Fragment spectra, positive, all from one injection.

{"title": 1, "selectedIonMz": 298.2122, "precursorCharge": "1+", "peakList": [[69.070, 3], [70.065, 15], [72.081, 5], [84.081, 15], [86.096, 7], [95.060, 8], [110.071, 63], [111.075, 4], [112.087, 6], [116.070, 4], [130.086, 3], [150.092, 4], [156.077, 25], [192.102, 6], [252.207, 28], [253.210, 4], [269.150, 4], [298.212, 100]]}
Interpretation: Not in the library, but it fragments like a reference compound (CCCCCCCCC(=O)NC(Cc1c[nH]cn1)C(=O)O) offset by +2.0157 = +H2. 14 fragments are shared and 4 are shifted. So [M+H]+ of C15H27N3O3. The formula is firmer than the structure. tR 2.1 min.
Annotated peaks: 298.212 precursor | 252.207 C14H26N3O+ (loss of CH2O2) | 156.077 C6H10N3O2+ | 116.070 C5H10NO2+ | 112.087 C5H10N3+ | 110.071 C5H8N3+ | 95.060 C5H7N2+ | 86.096 C5H12N+ | 84.081 C5H10N+ | 72.081 C4H10N+ | 70.065 C4H8N+

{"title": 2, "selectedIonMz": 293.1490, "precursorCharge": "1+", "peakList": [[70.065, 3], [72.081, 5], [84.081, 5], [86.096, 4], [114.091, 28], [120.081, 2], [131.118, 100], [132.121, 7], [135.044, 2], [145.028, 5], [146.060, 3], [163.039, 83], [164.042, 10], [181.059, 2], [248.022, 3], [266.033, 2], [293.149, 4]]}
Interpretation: C15H21N2O4+; most likely C15H20N2O4 as [M+H]+. No structure assigned. Likely class: Cinnamic acids and derivatives. tR 2.0 min.
Annotated peaks: 293.149 precursor | 163.039 C9H7O3+ | 145.028 C9H5O2+ | 131.118 C6H15N2O+ | 114.091 C6H12NO+ | 84.081 C5H10N+ | 72.081 C4H10N+
Candidates for C15H20N2O4 [M+H]+, with the chance of each: N-(4-acetamidobutyl)-3-(3,4-dihydroxyphenyl)prop-2-enamide, CC(=O)NCCCCNC(=O)C=Cc1ccc(O)c(O)c1 (in silico), p=18% | something else, p=82%

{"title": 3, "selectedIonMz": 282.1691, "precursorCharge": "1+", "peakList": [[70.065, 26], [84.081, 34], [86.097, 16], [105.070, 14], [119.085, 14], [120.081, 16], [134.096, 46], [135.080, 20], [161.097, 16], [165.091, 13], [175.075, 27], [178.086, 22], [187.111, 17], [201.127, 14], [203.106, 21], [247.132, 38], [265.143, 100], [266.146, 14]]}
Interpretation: Ion formula C15H24NO4+; adduct and structure open. tR 2.0 min.
Annotated peaks: 265.143 C15H21O4+ (loss of NH3) | 247.132 C15H19O3+ (loss of H2O + NH3) | 203.106 C13H15O2+ (loss of C2H9NO2) | 201.127 C14H17O+ (loss of CH7NO3) | 187.111 C13H15O+ (loss of C2H9NO3) | 178.086 C10H12NO2+ | 165.091 C10H13O2+ | 161.097 C11H13O+ | 135.080 C9H11O+ | 119.085 C9H11+ | 105.070 C8H9+

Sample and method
Organism or sample type: Mus musculus
Acquired on: Q Exactive
Preparation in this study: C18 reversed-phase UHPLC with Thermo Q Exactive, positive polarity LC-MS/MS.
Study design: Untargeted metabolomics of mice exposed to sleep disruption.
Method: C18 reversed-phase UHPLC, positive mode, Q Exactive
Strain: C57BL/6N
Treatment: sleep disruption (group not specified)
Project: ONR MouseStudy
